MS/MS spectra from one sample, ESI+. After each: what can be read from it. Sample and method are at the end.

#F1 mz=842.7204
95.0852 39 C7H11+
97.1010 15 C7H13+
107.0857 11 C8H11+
109.1012 25 C8H13+
121.1010 35 C9H13+
123.1168 21 C9H15+
135.1168 25 C10H15+
147.1174 11 C11H15+
149.1325 15 C11H17+
237.2202 14 C16H29O+
261.2199 19 C18H29O+
263.2371 18 C18H31O+
543.4366 17
545.4561 100 C35H61O4+
547.4720 70 C35H63O4+
571.4725 97 C37H63O4+
573.4871 37 C37H65O4+
599.5049 40 C39H67O4+
Result: [M+NH4]+ of TG 50:5, C53H92O6 (rule-based lipid annotation). tR 1565 s.

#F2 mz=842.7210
91.0539 33 C7H7+
95.0852 70 C7H11+
109.1010 50 C8H13+
119.0854 30 C9H11+
121.1010 48 C9H13+
123.1168 31 C9H15+
133.1011 44 C10H13+
135.1168 41 C10H15+
313.2738 36 C19H37O3+
521.4565 80 C33H61O4+
543.4406 64 C35H59O4+
545.4568 47 C35H61O4+
549.4875 68 C35H65O4+
569.4563 84 C37H61O4+
571.4720 43 C37H63O4+
575.5031 100 C37H67O4+
577.5181 63 C37H69O4+
601.5186 38 C39H69O4+
Result: [M+NH4]+ of TG 50:5, C53H92O6 (rule-based lipid annotation). Only the total of carbons and double bonds is known. tR 1585 s.

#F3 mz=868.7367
267.2068 3
285.2185 6
313.3047 2
521.4591 3
547.5515 8
549.4914 100 C38H63NO+•
569.4868 7
571.4719 3
573.5198 3
575.5291 4
595.4791 13 C35H65NO6+•
597.5056 10
601.5237 4
603.5380 4
623.5135 7
833.7313 4
851.7556 52
Result: Composition C55H98NO6+; not identified further. Likely class: Glycerolipids. Estimated probability 1.00. tR 1593 s.

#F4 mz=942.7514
91.0539 75 C7H7+
93.0696 62 C7H9+
95.0852 73 C7H11+
105.0697 57 C8H9+
107.0853 45 C8H11+
109.1010 43 C8H13+
117.0697 45 C9H9+
119.0854 69 C9H11+
121.1011 59 C9H13+
131.0855 62 C10H11+
133.1012 68 C10H13+
145.1012 44 C11H13+
147.1168 40 C11H15+
201.1638 45 C15H21+
203.1794 41 C15H23+
337.2739 100 C21H37O3+
597.4872 59 C39H65O4+
623.5034 40 C41H67O4+
Result: Lipid: TG 58:11 (C61H96O6, [M+NH4]+). tR 1557 s.

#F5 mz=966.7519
91.0540 91 C7H7+
93.0697 66 C7H9+
95.0853 79 C7H11+
105.0698 72 C8H9+
107.0855 50 C8H11+
109.1011 43 C8H13+
117.0699 68 C9H9+
119.0856 87 C9H11+
121.1012 56 C9H13+
131.0856 100 C10H11+
133.1013 72 C10H13+
145.1013 63 C11H13+
147.1170 41 C11H15+
159.1169 51 C12H15+
201.1641 59 C15H21+
337.2741 71 C21H37O3+
621.4880 49 C41H65O4+
647.5032 67 C43H67O4+
Result: Lipid: TG 60:13 (C63H96O6, [M+NH4]+). tR 1547 s.

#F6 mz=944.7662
91.0540 26 C7H7+
93.0696 26 C7H9+
95.0852 54 C7H11+
105.0697 21 C8H9+
107.0854 22 C8H11+
109.1011 33 C8H13+
119.0855 26 C9H11+
121.1011 28 C9H13+
123.1168 24 C9H15+
131.0856 23 C10H11+
133.1012 27 C10H13+
135.1169 21 C10H15+
147.1169 19 C11H15+
263.2371 33 C18H31O+
599.5031 100 C39H67O4+
600.5070 58
647.5032 51 C43H67O4+
648.5071 35
Result: triacylglycerol; TG 58:10; C61H98O6; [M+NH4]+. tR 1578 s.

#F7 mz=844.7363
97.1008 6 C7H13+
107.0860 7 C8H11+
109.1006 11 C8H13+
120.8625 7
121.1008 14 C9H13+
126.1339 6
135.1169 7 C10H15+
142.9308 6
150.9730 6
168.1401 7
237.2208 15 C16H29O+
280.0947 7
311.2552 9
440.5099 5
545.4547 10 C35H61O4+
547.4714 69 C35H63O4+
573.4878 100 C37H65O4+
788.1548 7
Result: Level 3: TG 50:4 | C53H94O6 | [M+NH4]+. tR 1591 s.

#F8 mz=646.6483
264.2689 14 C18H34N+
266.2846 13 C18H36N+
278.2842 100 C19H36N+
279.2875 8
282.2791 3
296.2948 22 C19H38NO+
368.3892 3
646.6507 2 precursor
Result: Composition C43H84NO2+; not identified further. Likely class: Sphingolipids. Estimated probability 0.99. tR 1521 s.

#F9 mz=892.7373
91.0539 31 C7H7+
93.0696 31 C7H9+
95.0852 58 C7H11+
107.0854 26 C8H11+
109.1010 36 C8H13+
119.0855 30 C9H11+
121.1011 48 C9H13+
123.1168 25 C9H15+
131.0856 31 C10H11+
133.1012 32 C10H13+
135.1169 40 C10H15+
145.1012 25 C11H13+
161.1325 28 C12H17+
201.1640 37 C15H21+
311.2581 36 C19H35O3+
337.2738 37 C21H37O3+
573.4875 100 C37H65O4+
574.4907 54
Result: Level 3: TG 54:8 | C57H94O6 | [M+NH4]+. tR 1562 s.

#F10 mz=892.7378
91.0539 35 C7H7+
93.0696 36 C7H9+
95.0853 68 C7H11+
107.0854 28 C8H11+
109.1011 48 C8H13+
119.0855 34 C9H11+
121.1011 45 C9H13+
123.1168 28 C9H15+
131.0856 37 C10H11+
133.1012 31 C10H13+
135.1168 35 C10H15+
145.1012 28 C11H13+
317.2089 58
318.2123 31
547.4722 100 C35H63O4+
548.4753 96
573.4875 41 C37H65O4+
574.4911 47
Result: Level 3: TG 54:8 | C57H94O6 | [M+NH4]+. tR 1571 s.

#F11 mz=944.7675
91.0539 84 C7H7+
93.0696 67 C7H9+
95.0852 88 C7H11+
105.0697 63 C8H9+
107.0854 51 C8H11+
109.1010 56 C8H13+
117.0698 57 C9H9+
119.0854 79 C9H11+
121.1011 79 C9H13+
131.0855 86 C10H11+
133.1012 75 C10H13+
135.1168 53 C10H15+
145.1012 57 C11H13+
201.1639 56 C15H21+
203.1795 52 C15H23+
339.2892 100 C21H39O3+
599.5031 75 C39H67O4+
625.5181 64 C41H69O4+
Result: Level 3: TG 58:10 | C61H98O6 | [M+NH4]+. tR 1587 s.

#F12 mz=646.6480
250.2533 2
252.2688 13 C17H34N+
264.2685 100 C18H34N+
265.2724 2
278.2843 7 C19H36N+
282.2792 21 C18H36NO+
292.3000 5 C20H38N+
382.4042 3
Result: Lipid: Cer 18:1;O2/25:0 (C43H85NO3, [M+H-H2O]+). tR 1532 s.

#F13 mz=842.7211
93.0695 18 C7H9+
95.0852 35 C7H11+
107.0853 14 C8H11+
109.1010 23 C8H13+
121.1010 29 C9H13+
123.1167 17 C9H15+
135.1168 22 C10H15+
149.1324 11 C11H17+
163.1479 16 C12H19+
211.2056 11 C14H27O+
261.2212 15 C18H29O+
263.2368 15 C18H31O+
285.2423 13 C17H33O3+
337.2739 14 C21H37O3+
545.4561 62 C35H61O4+
547.4716 100 C35H63O4+
571.4719 25 C37H63O4+
597.4871 47 C39H65O4+
Result: Level 3: TG 50:5 | C53H92O6 | [M+NH4]+. tR 1574 s.

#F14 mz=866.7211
91.0540 30 C7H7+
93.0696 35 C7H9+
95.0852 58 C7H11+
107.0854 33 C8H11+
109.1010 39 C8H13+
119.0855 31 C9H11+
121.1011 56 C9H13+
123.1168 27 C9H15+
133.1011 33 C10H13+
135.1169 48 C10H15+
149.1324 25 C11H17+
161.1325 45 C12H17+
311.2583 26 C19H35O3+
337.2739 30 C21H37O3+
569.4565 83 C37H61O4+
571.4722 95 C37H63O4+
573.4873 100 C37H65O4+
595.4720 71 C39H63O4+
Result: Lipid: TG 52:7 (C55H92O6, [M+NH4]+). tR 1550 s.

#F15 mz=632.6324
252.2687 13 C17H34N+
264.2684 100 C18H34N+
282.2792 21 C18H36NO+
368.3889 3
Result: Lipid: Cer 18:1;O2/24:0 (C42H83NO3, [M+H-H2O]+). tR 1517 s.

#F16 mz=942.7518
91.0539 66 C7H7+
93.0696 39 C7H9+
95.0852 49 C7H11+
105.0697 43 C8H9+
109.1010 33 C8H13+
117.0698 55 C9H9+
119.0855 53 C9H11+
121.1011 29 C9H13+
129.0698 28 C10H9+
131.0855 73 C10H11+
133.1012 37 C10H13+
145.1012 52 C11H13+
159.1168 40 C12H15+
173.1325 29 C13H17+
201.1639 53 C15H21+
313.2738 100 C19H37O3+
597.4873 62 C39H65O4+
623.5035 94 C41H67O4+
Result: Lipid: TG 58:11 (C61H96O6, [M+NH4]+). tR 1576 s.

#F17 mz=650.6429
116.8528 4
152.8270 4
229.7483 4
252.2693 13 C17H34N+
264.2684 100 C18H34N+
282.2788 34 C18H36NO+
284.3328 4
287.9317 5
297.0663 4
300.2897 29 C18H38NO2+
314.3004 5
320.2829 5
328.3205 7 C20H42NO2+
384.7081 4
530.2402 4
632.6156 8
646.6724 4
650.6464 8 precursor
Result: Lipid: Cer 18:1;O2/24:0 (C42H83NO3, [M+H]+). tR 1509 s.

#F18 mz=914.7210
267.1902 4
285.1913 3
311.2243 17 C21H29NO+•
569.4390 14
593.4749 3
595.4388 100 C41H57NO2+•
596.0946 2
597.4297 4 C41H57O3+
621.4534 4 C40H61O5+
643.4188 10
879.7068 3
897.0282 3
897.6791 33
Result: Composition C59H96NO6+; not identified further. Estimated probability 0.92. tR 1525 s.

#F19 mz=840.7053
91.0541 34 C7H7+
93.0695 32 C7H9+
95.0852 63 C7H11+
107.0855 29 C8H11+
109.1012 47 C8H13+
119.0854 32 C9H11+
121.1011 47 C9H13+
133.1011 41 C10H13+
135.1167 41 C10H15+
161.1325 47 C12H17+
259.2058 34 C18H27O+
337.2735 30 C21H37O3+
543.4409 53 C35H59O4+
545.4571 44 C35H61O4+
547.4722 100 C35H63O4+
569.4558 38 C37H61O4+
595.4728 44 C39H63O4+
824.6853 39 C53H92O6+•
Result: Level 3: TG 50:6 | C53H90O6 | [M+NH4]+. tR 1548 s.

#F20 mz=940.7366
267.1817 4
285.1775 3
337.2720 13 C21H37O3+
595.4744 12
619.5533 6
621.4965 100 C37H67NO6+•
623.4775 4
643.4774 8
645.5732 3
647.4988 4
905.8037 3
923.7433 35
Result: Composition C61H98NO6+; not identified further. Likely class: Glycerolipids. Estimated probability 1.00. tR 1533 s.

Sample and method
Sample origin: Homo sapiens
Sample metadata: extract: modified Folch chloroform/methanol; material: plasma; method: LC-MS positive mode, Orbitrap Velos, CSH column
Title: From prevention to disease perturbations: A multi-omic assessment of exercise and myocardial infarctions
